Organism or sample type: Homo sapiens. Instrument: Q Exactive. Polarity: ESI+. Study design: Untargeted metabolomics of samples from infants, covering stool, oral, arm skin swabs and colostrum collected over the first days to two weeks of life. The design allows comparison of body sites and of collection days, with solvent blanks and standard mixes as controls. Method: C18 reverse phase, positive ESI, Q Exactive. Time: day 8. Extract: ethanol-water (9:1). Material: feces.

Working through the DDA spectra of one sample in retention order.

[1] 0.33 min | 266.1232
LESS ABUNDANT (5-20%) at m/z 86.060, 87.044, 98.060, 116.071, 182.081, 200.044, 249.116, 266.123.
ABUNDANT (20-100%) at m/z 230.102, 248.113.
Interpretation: Likely formula C10H19NO7 ([M+H]+, ion C10H20NO7+). Class: Carboxylic acids and derivatives. Estimated probability 0.97.
Peak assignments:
- m/z 266.123 precursor
- m/z 248.113 C10H18NO6+ (loss of H2O)
- m/z 230.102 C10H16NO5+ (loss of 2 H2O)
- m/z 182.081 C9H12NO3+ (loss of CH8O4)
- m/z 116.071 C5H10NO2+
- m/z 98.060 C5H8NO+
- m/z 87.044 C4H7O2+
- m/z 86.060 C4H8NO+
Structure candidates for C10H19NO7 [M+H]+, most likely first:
- 1-[(3-carboxypropyl)amino]-1-deoxy-fructofuranose, O=C(O)CCCNCC1(O)OC(CO)C(O)C1O, p=30%
- O=C(O)CCCNCC1(O)OCC(O)C(O)C1O, p=9%
- O=C(O)CCCNC1C(O)OC(CO)C(O)C1O, p=6%
- O=C(O)CCCNCC(=O)C(O)C(O)C(O)CO, p=4%
- O=C(O)CCCNCC1OC(O)(CO)C(O)C1O, p=3%
- none of these, p=48%

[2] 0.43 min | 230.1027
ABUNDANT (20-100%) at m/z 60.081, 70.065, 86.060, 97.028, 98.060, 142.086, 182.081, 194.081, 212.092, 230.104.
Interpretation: Best ion formula, uncertain: C10H16NO5+. Estimated probability 0.74.
Peak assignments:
- m/z 230.104 precursor
- m/z 212.092 C10H14NO4+ (loss of H2O)
- m/z 194.081 C10H12NO3+ (loss of 2 H2O)
- m/z 182.081 C9H12NO3+ (loss of CH4O2)
- m/z 142.086 C7H12NO2+ (loss of C3H4O3)
- m/z 98.060 C5H8NO+
- m/z 97.028 C5H5O2+
- m/z 86.060 C4H8NO+
- m/z 70.065 C4H8N+
- m/z 60.081 C3H10N+

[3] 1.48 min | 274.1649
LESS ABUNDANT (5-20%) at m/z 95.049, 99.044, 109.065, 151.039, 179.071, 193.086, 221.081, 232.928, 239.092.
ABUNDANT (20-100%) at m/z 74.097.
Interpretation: Ion formula C13H24NO5+; adduct and structure open. Estimated probability 0.98.
Peak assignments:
- m/z 193.086 C11H13O3+ (loss of C2H11NO2)
- m/z 179.071 C10H11O3+ (loss of C3H13NO2)
- m/z 109.065 C7H9O+
- m/z 99.044 C5H7O2+
- m/z 95.049 C6H7O+

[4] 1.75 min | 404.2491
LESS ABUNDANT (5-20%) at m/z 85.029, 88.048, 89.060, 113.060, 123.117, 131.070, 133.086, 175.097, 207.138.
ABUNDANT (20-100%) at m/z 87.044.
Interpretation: Ion formula C16H38NO10+; adduct and structure open. This ion alone may not settle the call. Estimated probability 0.93.
Peak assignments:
- m/z 207.138 C13H19O2+
- m/z 175.097 C8H15O4+
- m/z 133.086 C6H13O3+
- m/z 131.070 C6H11O3+
- m/z 123.117 C9H15+
- m/z 113.060 C6H9O2+
- m/z 89.060 C4H9O2+
- m/z 87.044 C4H7O2+
- m/z 85.029 C4H5O2+

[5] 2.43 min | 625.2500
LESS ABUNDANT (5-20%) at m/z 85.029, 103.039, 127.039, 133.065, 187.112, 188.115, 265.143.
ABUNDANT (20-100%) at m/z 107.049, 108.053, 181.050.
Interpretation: Ion formula C30H41O14+; adduct and structure open. Estimated probability 0.98.
Peak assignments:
- m/z 265.143 C15H21O4+
- m/z 187.112 C13H15O+
- m/z 181.050 C9H9O4+
- m/z 133.065 C9H9O+
- m/z 127.039 C6H7O3+
- m/z 107.049 C7H7O+
- m/z 103.039 C4H7O3+
- m/z 85.029 C4H5O2+

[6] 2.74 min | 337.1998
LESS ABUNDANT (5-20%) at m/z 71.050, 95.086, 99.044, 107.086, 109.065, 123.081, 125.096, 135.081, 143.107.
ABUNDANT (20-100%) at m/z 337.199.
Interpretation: Best ion formula, uncertain: C19H29O5+. This ion alone may not settle the call. Estimated probability 0.76.
Peak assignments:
- m/z 337.199 precursor
- m/z 143.107 C8H15O2+
- m/z 135.081 C9H11O+
- m/z 125.096 C8H13O+
- m/z 123.081 C8H11O+
- m/z 109.065 C7H9O+
- m/z 107.086 C8H11+
- m/z 99.044 C5H7O2+
- m/z 95.086 C7H11+
- m/z 71.050 C4H7O+
